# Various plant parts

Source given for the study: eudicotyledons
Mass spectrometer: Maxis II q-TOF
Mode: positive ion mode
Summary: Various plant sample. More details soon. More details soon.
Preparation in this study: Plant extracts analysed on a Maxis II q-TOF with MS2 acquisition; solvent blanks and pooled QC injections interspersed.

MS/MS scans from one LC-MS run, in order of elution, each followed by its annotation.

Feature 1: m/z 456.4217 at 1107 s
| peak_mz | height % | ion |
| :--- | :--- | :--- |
| 95.0855 | 18 | C7H11+ |
| 107.0866 | 12 | C8H11+ |
| 109.1017 | 28 | C8H13+ |
| 121.1015 | 13 |  |
| 123.1179 | 22 |  |
| 135.1171 | 20 |  |
| 137.1321 | 11 | C10H17+ |
| 149.1338 | 41 |  |
| 161.1348 | 17 |  |
| 163.1489 | 35 |  |
| 175.1503 | 9 |  |
| 177.1647 | 13 | C13H21+ |
| 189.1637 | 13 | C14H21+ |
| 191.1810 | 11 | C14H23+ |
| 201.1650 | 13 | C15H21+ |
| 205.1956 | 20 | C15H25+ |
| 217.1953 | 9 | C16H25+ |
| 219.1739 | 36 | C15H23O+ |
| 219.2121 | 58 | C16H27+ |
| 220.2167 | 11 |  |
| 233.1939 | 13 |  |
| 297.2617 | 10 |  |
| 315.2659 | 15 |  |
| 355.3010 | 24 | C25H39O+ |
| 421.3847 | 12 | C31H49+ |
| 424.3588 | 10 |  |
| 439.3955 | 100 | C31H51O+ |
| 440.3968 | 17 |  |
Likely formula C31H50O ([M+NH4]+, ion C31H54NO+).

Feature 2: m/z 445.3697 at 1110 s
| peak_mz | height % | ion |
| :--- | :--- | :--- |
| 81.0704 | 7 | C6H9+ |
| 83.0859 | 9 | C6H11+ |
| 95.0860 | 11 | C7H11+ |
| 97.1016 | 12 | C7H13+ |
| 109.1020 | 9 | C8H13+ |
| 111.1171 | 11 | C8H15+ |
| 123.1172 | 6 |  |
| 125.1329 | 7 | C9H17+ |
| 135.1171 | 8 |  |
| 137.1326 | 5 | C10H17+ |
| 139.0763 | 68 | C8H11O2+ |
| 149.1334 | 12 |  |
| 151.0761 | 7 | C9H11O2+ |
| 163.1487 | 16 |  |
| 165.0559 | 11 | C9H9O3+ |
| 165.0915 | 11 | C10H13O2+ |
| 177.1643 | 7 | C13H21+ |
| 193.0867 | 26 | C11H13O3+ |
| 217.1242 | 7 | C14H17O2+ |
| 221.1187 | 7 | C13H17O3+ |
| 231.1393 | 6 | C15H19O2+ |
| 289.2906 | 38 | C21H37+ |
| 290.2924 | 5 |  |
| 307.3012 | 53 | C21H39O+ |
| 308.3042 | 7 |  |
| 417.3750 | 12 | C28H49O2+ |
| 427.3601 | 14 | C29H47O2+ |
| 445.3715 | 100 | precursor |
Composition C29H49O3+; not identified further.

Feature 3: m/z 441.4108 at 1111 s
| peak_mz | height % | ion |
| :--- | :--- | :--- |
| 95.0864 | 12 | C7H11+ |
| 107.0858 | 5 | C8H11+ |
| 109.1015 | 19 | C8H13+ |
| 121.1016 | 10 |  |
| 123.1180 | 19 |  |
| 135.1177 | 13 |  |
| 137.1348 | 7 |  |
| 149.1326 | 26 |  |
| 161.1322 | 6 |  |
| 163.1496 | 29 |  |
| 175.1500 | 6 |  |
| 177.1656 | 14 | C13H21+ |
| 189.1635 | 9 | C14H21+ |
| 191.1804 | 68 | C14H23+ |
| 192.1835 | 6 |  |
| 203.1799 | 11 | C15H23+ |
| 205.1957 | 15 | C15H25+ |
| 207.1753 | 6 | C14H23O+ |
| 217.1957 | 12 | C16H25+ |
| 219.2121 | 36 | C16H27+ |
| 231.2119 | 10 | C17H27+ |
| 233.2275 | 18 | C17H29+ |
| 245.2276 | 5 | C18H29+ |
| 299.2752 | 11 | C22H35+ |
| 423.4006 | 47 | C31H51+ |
| 424.4038 | 9 |  |
| 425.3792 | 16 | C30H49O+ |
| 441.4117 | 100 | precursor |
Composition C31H53O+; not identified further. Class: Prenol lipids.

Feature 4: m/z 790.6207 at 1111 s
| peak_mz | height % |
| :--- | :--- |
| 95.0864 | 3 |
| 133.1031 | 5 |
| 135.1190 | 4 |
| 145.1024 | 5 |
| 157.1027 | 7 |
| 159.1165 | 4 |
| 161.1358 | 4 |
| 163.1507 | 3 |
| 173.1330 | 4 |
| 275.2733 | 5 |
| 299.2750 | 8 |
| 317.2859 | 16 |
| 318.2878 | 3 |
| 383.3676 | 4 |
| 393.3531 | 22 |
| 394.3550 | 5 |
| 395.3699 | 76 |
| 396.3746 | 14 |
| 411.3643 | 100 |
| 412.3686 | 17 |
No annotation.

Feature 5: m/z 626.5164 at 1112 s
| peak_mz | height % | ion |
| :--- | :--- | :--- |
| 95.0872 | 8 |  |
| 107.0861 | 8 | C8H11+ |
| 109.1016 | 8 | C8H13+ |
| 121.1012 | 9 |  |
| 123.1194 | 9 |  |
| 133.1030 | 8 |  |
| 147.1179 | 9 |  |
| 149.1334 | 17 |  |
| 151.1134 | 8 | C10H15O+ |
| 159.1169 | 7 |  |
| 161.1335 | 14 |  |
| 163.1484 | 11 |  |
| 173.1326 | 6 | C13H17+ |
| 175.1488 | 14 |  |
| 177.1632 | 7 |  |
| 191.1456 | 7 |  |
| 201.1638 | 9 | C15H21+ |
| 203.1438 | 11 | C14H19O+ |
| 217.1961 | 6 | C16H25+ |
| 301.2521 | 7 | C21H33O+ |
| 397.3489 | 100 | C28H45O+ |
| 398.3515 | 14 |  |
| 405.3538 | 14 | C30H45+ |
| 423.3643 | 82 | C30H47O+ |
| 424.3690 | 14 |  |
| 441.3758 | 67 | C30H49O2+ |
| 442.3770 | 12 |  |
| 591.4889 | 7 |  |
Likely formula C40H64O4 ([M+NH4]+, ion C40H68NO4+).

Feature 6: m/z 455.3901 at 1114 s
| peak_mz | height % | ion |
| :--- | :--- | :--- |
| 83.0508 | 24 |  |
| 95.0861 | 61 | C7H11+ |
| 107.0861 | 34 | C8H11+ |
| 109.1017 | 73 | C8H13+ |
| 121.1019 | 41 |  |
| 123.1178 | 32 |  |
| 125.0967 | 29 | C8H13O+ |
| 133.1019 | 28 |  |
| 135.1181 | 69 |  |
| 147.1173 | 35 |  |
| 149.1345 | 25 |  |
| 159.1175 | 24 |  |
| 161.1336 | 30 |  |
| 173.1335 | 22 | C13H17+ |
| 175.1500 | 29 |  |
| 177.1642 | 72 | C13H21+ |
| 187.1488 | 43 | C14H19+ |
| 189.1650 | 50 | C14H21+ |
| 191.1804 | 98 | C14H23+ |
| 203.1824 | 67 |  |
| 215.1800 | 21 | C16H23+ |
| 217.1960 | 24 | C16H25+ |
| 229.1945 | 27 | C17H25+ |
| 243.2121 | 22 | C18H27+ |
| 395.3310 | 21 | C28H43O+ |
| 421.3872 | 34 |  |
| 437.3794 | 30 | C31H49O+ |
| 455.3868 | 100 | precursor |
Composition C31H51O2+; not identified further.

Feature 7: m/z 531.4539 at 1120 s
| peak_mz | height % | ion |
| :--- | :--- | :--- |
| 79.0562 | 7 |  |
| 97.0661 | 5 | C6H9O+ |
| 107.0509 | 25 |  |
| 109.1064 | 5 |  |
| 119.0665 | 6 |  |
| 121.1000 | 8 |  |
| 123.0955 | 5 |  |
| 136.0900 | 5 |  |
| 149.0961 | 100 | C10H13O+ |
| 151.1106 | 9 |  |
| 151.8429 | 5 |  |
| 161.0961 | 21 | C11H13O+ |
| 162.1010 | 20 |  |
| 166.0943 | 10 |  |
| 167.1040 | 8 |  |
| 203.1073 | 7 | C13H15O2+ |
| 204.1122 | 11 |  |
| 213.1583 | 7 |  |
| 217.1597 | 8 | C15H21O+ |
| 232.1808 | 5 |  |
| 259.1576 | 8 |  |
| 269.2221 | 6 | C15H29N2O2+ |
| 285.2454 | 5 | C17H33O3+ |
| 287.2365 | 5 | C20H31O+ |
| 313.2766 | 8 | C19H37O3+ |
| 471.4135 | 17 |  |
| 497.4330 | 6 |  |
| 531.4540 | 19 | precursor |
Composition C33H59N2O3+; not identified further. This ion alone may not settle the call.

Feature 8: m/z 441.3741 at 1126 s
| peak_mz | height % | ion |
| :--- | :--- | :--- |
| 95.0861 | 8 | C7H11+ |
| 107.0860 | 7 | C8H11+ |
| 109.1017 | 13 | C8H13+ |
| 121.1019 | 10 |  |
| 133.1039 | 5 |  |
| 135.1176 | 10 |  |
| 137.1324 | 7 | C10H17+ |
| 147.1174 | 11 |  |
| 149.1324 | 16 |  |
| 159.1184 | 8 |  |
| 161.1340 | 14 |  |
| 163.1489 | 5 |  |
| 173.1341 | 6 | C13H17+ |
| 175.1492 | 9 |  |
| 177.1628 | 6 |  |
| 187.1488 | 5 | C14H19+ |
| 189.1644 | 8 | C14H21+ |
| 191.1806 | 24 | C14H23+ |
| 201.1668 | 7 |  |
| 203.1796 | 21 | C15H23+ |
| 205.1978 | 9 |  |
| 217.1952 | 9 | C16H25+ |
| 243.2113 | 5 | C18H27+ |
| 383.3322 | 4 | C27H43O+ |
| 407.3708 | 4 |  |
| 423.3613 | 10 | C30H47O+ |
| 424.3656 | 4 |  |
| 441.3747 | 100 | precursor |
Composition C30H49O2+; not identified further. Class: Prenol lipids.

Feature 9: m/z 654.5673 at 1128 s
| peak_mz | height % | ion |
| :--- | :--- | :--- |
| 109.1021 | 4 | C8H13+ |
| 169.1598 | 4 | C11H21O+ |
| 183.1399 | 34 | C11H19O2+ |
| 251.2381 | 13 | C17H31O+ |
| 279.2346 | 10 | C18H31O2+ |
| 297.2408 | 5 |  |
| 341.3079 | 40 | C21H41O3+ |
| 341.3600 | 4 |  |
| 342.3064 | 5 |  |
| 353.2704 | 43 | C21H37O4+ |
| 354.2764 | 6 |  |
| 619.5338 | 100 | C39H71O5+ |
| 620.5389 | 21 |  |
| 637.5405 | 4 |  |
Tentative composition C39H76NO6+.

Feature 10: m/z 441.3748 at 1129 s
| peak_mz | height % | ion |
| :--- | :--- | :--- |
| 95.0853 | 12 | C7H11+ |
| 107.0861 | 8 | C8H11+ |
| 109.1015 | 15 | C8H13+ |
| 119.0860 | 6 | C9H11+ |
| 121.1026 | 19 |  |
| 123.1183 | 8 |  |
| 133.1015 | 11 |  |
| 135.1177 | 18 |  |
| 147.1158 | 10 |  |
| 149.1330 | 14 |  |
| 159.1200 | 6 |  |
| 161.1319 | 9 |  |
| 163.1477 | 8 |  |
| 173.1355 | 7 |  |
| 175.1481 | 9 |  |
| 187.1520 | 6 |  |
| 189.1665 | 8 |  |
| 191.1808 | 23 | C14H23+ |
| 201.1670 | 10 |  |
| 203.1804 | 34 | C15H23+ |
| 205.1977 | 7 |  |
| 215.1786 | 6 |  |
| 217.1940 | 11 |  |
| 325.2951 | 14 |  |
| 326.2911 | 8 |  |
| 407.3686 | 20 |  |
| 423.3625 | 13 | C30H47O+ |
| 441.3763 | 100 | precursor |
Composition C30H49O2+; not identified further. Class: Prenol lipids.

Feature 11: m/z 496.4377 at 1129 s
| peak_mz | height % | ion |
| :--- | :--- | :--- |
| 93.0709 | 23 | C7H9+ |
| 95.0862 | 6 | C7H11+ |
| 121.0658 | 100 | C8H9O+ |
| 122.0693 | 5 |  |
| 123.0806 | 8 | C8H11O+ |
| 139.0764 | 35 | C8H11O2+ |
| 141.0917 | 19 | C8H13O2+ |
| 419.3908 | 36 | C28H51O2+ |
| 420.3945 | 6 |  |
| 479.4138 | 37 | C30H55O4+ |
| 480.4172 | 6 |  |
Composition C30H58NO4+; not identified further.

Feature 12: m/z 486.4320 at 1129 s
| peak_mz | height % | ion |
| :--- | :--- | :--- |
| 95.0866 | 6 | C7H11+ |
| 109.1028 | 5 |  |
| 123.1164 | 5 |  |
| 137.1339 | 17 | C10H17+ |
| 149.1360 | 4 |  |
| 163.1486 | 4 |  |
| 191.1805 | 19 | C14H23+ |
| 203.1843 | 5 |  |
| 205.1970 | 6 | C15H25+ |
| 217.1972 | 6 | C16H25+ |
| 219.2126 | 18 | C16H27+ |
| 259.2433 | 8 | C19H31+ |
| 271.2418 | 3 |  |
| 285.2570 | 4 |  |
| 409.3863 | 100 | C30H49+ |
| 409.4492 | 5 |  |
| 410.3889 | 19 |  |
| 469.4039 | 12 | C32H53O2+ |
| 470.4106 | 3 |  |
Composition C32H56NO2+; not identified further. Class: Prenol lipids.

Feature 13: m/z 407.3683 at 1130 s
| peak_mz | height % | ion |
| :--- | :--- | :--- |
| 95.0844 | 4 |  |
| 109.1013 | 13 | C8H13+ |
| 121.1027 | 9 |  |
| 135.1177 | 7 |  |
| 137.1341 | 4 |  |
| 147.1219 | 6 |  |
| 149.1316 | 5 |  |
| 161.1344 | 6 |  |
| 163.1492 | 6 |  |
| 173.1342 | 4 | C13H17+ |
| 175.1465 | 7 |  |
| 177.1656 | 8 | C13H21+ |
| 187.1473 | 7 |  |
| 189.1641 | 13 | C14H21+ |
| 191.1816 | 6 |  |
| 201.1660 | 10 |  |
| 203.1801 | 20 | C15H23+ |
| 205.1959 | 4 | C15H25+ |
| 215.1794 | 5 | C16H23+ |
| 217.1978 | 16 |  |
| 229.1964 | 16 | C17H25+ |
| 231.2134 | 5 |  |
| 241.1957 | 4 | C18H25+ |
| 255.2092 | 5 |  |
| 269.2279 | 4 | C20H29+ |
| 283.2413 | 4 | C21H31+ |
| 337.2927 | 3 |  |
| 407.3689 | 100 | precursor |
Composition C30H47+; not identified further.
Candidates for C30H50O2 [M+H-2H2O]+, with the chance of each: Betulin, C=C(C)C1CCC2(CO)CCC3(C)C(CCC4C5(C)CCC(O)C(C)(C)C5CCC43C)C12 (0.13); not listed (0.87)

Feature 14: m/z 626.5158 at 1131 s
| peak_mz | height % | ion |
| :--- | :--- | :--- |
| 95.0859 | 12 | C7H11+ |
| 107.0862 | 8 | C8H11+ |
| 109.1019 | 17 | C8H13+ |
| 121.1020 | 11 |  |
| 123.1169 | 8 |  |
| 133.1018 | 7 |  |
| 135.1179 | 12 |  |
| 147.1181 | 11 |  |
| 149.1325 | 14 |  |
| 161.1336 | 13 |  |
| 163.1496 | 15 |  |
| 175.1489 | 13 |  |
| 177.1644 | 15 | C13H21+ |
| 187.1491 | 13 | C14H19+ |
| 189.1644 | 11 | C14H21+ |
| 191.1807 | 13 | C14H23+ |
| 201.1653 | 8 | C15H21+ |
| 203.1804 | 43 | C15H23+ |
| 215.1802 | 9 | C16H23+ |
| 217.1969 | 13 | C16H25+ |
| 229.1966 | 19 | C17H25+ |
| 243.2119 | 7 | C18H27+ |
| 299.2747 | 8 | C22H35+ |
| 325.2906 | 32 | C24H37+ |
| 407.3696 | 100 | C30H47+ |
| 408.3723 | 17 |  |
| 441.3759 | 64 | C30H49O2+ |
| 442.3783 | 10 |  |
Likely formula C40H64O4 ([M+NH4]+, ion C40H68NO4+).

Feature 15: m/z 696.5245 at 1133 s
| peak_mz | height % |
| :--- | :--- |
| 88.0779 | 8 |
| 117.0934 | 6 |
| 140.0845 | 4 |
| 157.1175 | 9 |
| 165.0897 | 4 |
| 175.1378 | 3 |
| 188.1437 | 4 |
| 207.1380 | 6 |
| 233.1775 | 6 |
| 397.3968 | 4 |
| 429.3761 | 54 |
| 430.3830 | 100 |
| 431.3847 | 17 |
No annotation.

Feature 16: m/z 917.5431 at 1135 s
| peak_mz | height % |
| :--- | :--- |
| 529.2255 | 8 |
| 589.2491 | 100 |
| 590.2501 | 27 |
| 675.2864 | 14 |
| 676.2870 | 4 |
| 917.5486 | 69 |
Unknown.

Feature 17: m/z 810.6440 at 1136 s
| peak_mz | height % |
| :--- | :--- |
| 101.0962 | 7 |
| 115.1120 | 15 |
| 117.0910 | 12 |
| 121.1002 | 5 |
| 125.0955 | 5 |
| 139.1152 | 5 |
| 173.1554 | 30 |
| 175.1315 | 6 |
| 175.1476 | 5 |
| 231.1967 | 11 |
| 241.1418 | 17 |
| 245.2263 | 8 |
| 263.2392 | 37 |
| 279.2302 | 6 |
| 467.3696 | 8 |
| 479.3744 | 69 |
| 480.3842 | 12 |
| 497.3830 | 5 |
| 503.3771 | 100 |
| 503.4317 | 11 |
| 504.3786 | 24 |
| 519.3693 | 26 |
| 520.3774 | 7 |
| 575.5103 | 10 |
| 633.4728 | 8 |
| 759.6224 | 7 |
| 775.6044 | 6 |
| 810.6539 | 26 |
No confident match or formula.

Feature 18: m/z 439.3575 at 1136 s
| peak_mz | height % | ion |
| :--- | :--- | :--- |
| 95.0868 | 12 | C7H11+ |
| 99.0477 | 9 |  |
| 107.0864 | 6 | C8H11+ |
| 109.1022 | 14 | C8H13+ |
| 119.0892 | 5 |  |
| 121.1019 | 18 |  |
| 123.0838 | 6 |  |
| 123.1198 | 6 |  |
| 133.1038 | 9 |  |
| 135.1182 | 17 |  |
| 145.1024 | 6 | C11H13+ |
| 147.1184 | 8 |  |
| 149.0994 | 5 |  |
| 149.1322 | 18 |  |
| 159.1203 | 7 |  |
| 161.1335 | 10 |  |
| 187.1466 | 7 |  |
| 189.1646 | 15 | C14H21+ |
| 191.1790 | 28 | C14H23+ |
| 201.1644 | 8 | C15H21+ |
| 203.1826 | 17 |  |
| 205.1964 | 12 | C15H25+ |
| 215.1812 | 7 | C16H23+ |
| 217.1981 | 5 |  |
| 325.2874 | 16 |  |
| 421.3560 | 13 |  |
| 421.3691 | 13 |  |
| 439.3578 | 100 | precursor |
Composition C30H47O2+; not identified further. Class: Prenol lipids.

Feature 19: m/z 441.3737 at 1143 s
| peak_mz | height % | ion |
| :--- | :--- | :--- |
| 95.0861 | 11 | C7H11+ |
| 105.0714 | 5 | C8H9+ |
| 107.0854 | 7 | C8H11+ |
| 109.1008 | 11 | C8H13+ |
| 119.0862 | 6 | C9H11+ |
| 121.1020 | 7 |  |
| 123.1167 | 6 |  |
| 133.1022 | 6 |  |
| 135.1178 | 10 |  |
| 145.1027 | 4 | C11H13+ |
| 147.1177 | 12 |  |
| 149.1347 | 12 |  |
| 159.1169 | 5 |  |
| 161.1323 | 10 |  |
| 163.1478 | 7 |  |
| 173.1326 | 5 | C13H17+ |
| 175.1486 | 4 |  |
| 187.1513 | 4 |  |
| 189.1647 | 8 | C14H21+ |
| 191.1805 | 21 | C14H23+ |
| 201.1647 | 7 | C15H21+ |
| 203.1799 | 16 | C15H23+ |
| 205.1956 | 11 | C15H25+ |
| 217.1987 | 9 |  |
| 325.2888 | 5 | C24H37+ |
| 407.3673 | 6 |  |
| 423.3672 | 6 |  |
| 441.3761 | 100 | precursor |
Composition C30H49O2+; not identified further. Class: Prenol lipids.

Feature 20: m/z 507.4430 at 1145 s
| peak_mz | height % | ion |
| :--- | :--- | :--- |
| 123.1172 | 7 |  |
| 151.1126 | 41 | C10H15O+ |
| 169.1237 | 100 | C10H17O2+ |
| 170.1267 | 6 |  |
| 447.4229 | 48 | C30H55O2+ |
| 448.4252 | 10 |  |
| 507.4437 | 5 | precursor |
Composition C32H59O4+; not identified further. This ion alone may not settle the call.

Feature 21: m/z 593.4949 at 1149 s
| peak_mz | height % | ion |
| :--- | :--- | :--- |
| 95.0877 | 5 |  |
| 109.1017 | 7 | C8H13+ |
| 119.0853 | 8 | C9H11+ |
| 121.1018 | 7 |  |
| 133.1042 | 6 |  |
| 135.1188 | 7 |  |
| 137.1340 | 3 |  |
| 147.1191 | 5 |  |
| 149.1335 | 7 |  |
| 151.1124 | 7 | C10H15O+ |
| 161.1341 | 10 |  |
| 163.1501 | 6 |  |
| 175.1482 | 4 |  |
| 177.1652 | 5 | C13H21+ |
| 189.1648 | 9 | C14H21+ |
| 191.1812 | 100 | C14H23+ |
| 192.1826 | 5 |  |
| 203.1801 | 14 | C15H23+ |
| 205.1960 | 9 | C15H25+ |
| 217.1964 | 21 | C16H25+ |
| 221.1935 | 3 |  |
| 233.1914 | 3 |  |
| 235.2058 | 6 | C16H27O+ |
| 407.3692 | 8 | C30H47+ |
| 423.3977 | 6 | C31H51+ |
| 425.3806 | 63 | C30H49O+ |
| 426.3782 | 10 |  |
Likely formula C40H64O3 ([M+H]+, ion C40H65O3+). Class: Prenol lipids.

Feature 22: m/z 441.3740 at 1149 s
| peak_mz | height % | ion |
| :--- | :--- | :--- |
| 81.0714 | 6 |  |
| 93.0712 | 7 | C7H9+ |
| 95.0858 | 13 | C7H11+ |
| 107.0871 | 9 |  |
| 109.1023 | 14 | C8H13+ |
| 119.0853 | 7 | C9H11+ |
| 121.1016 | 14 |  |
| 123.1173 | 10 |  |
| 133.1028 | 10 |  |
| 135.1173 | 16 |  |
| 137.1320 | 9 | C10H17+ |
| 147.1184 | 10 |  |
| 149.1325 | 13 |  |
| 159.1169 | 10 |  |
| 161.1325 | 15 |  |
| 175.1483 | 8 |  |
| 177.1635 | 10 | C13H21+ |
| 187.1491 | 6 | C14H19+ |
| 189.1647 | 8 | C14H21+ |
| 191.1799 | 32 | C14H23+ |
| 201.1648 | 8 | C15H21+ |
| 203.1790 | 21 | C15H23+ |
| 205.1965 | 15 | C15H25+ |
| 217.1975 | 14 |  |
| 325.2899 | 7 | C24H37+ |
| 407.3693 | 9 |  |
| 423.3661 | 9 | C30H47O+ |
| 441.3755 | 100 | precursor |
Composition C30H49O2+; not identified further. Class: Prenol lipids.
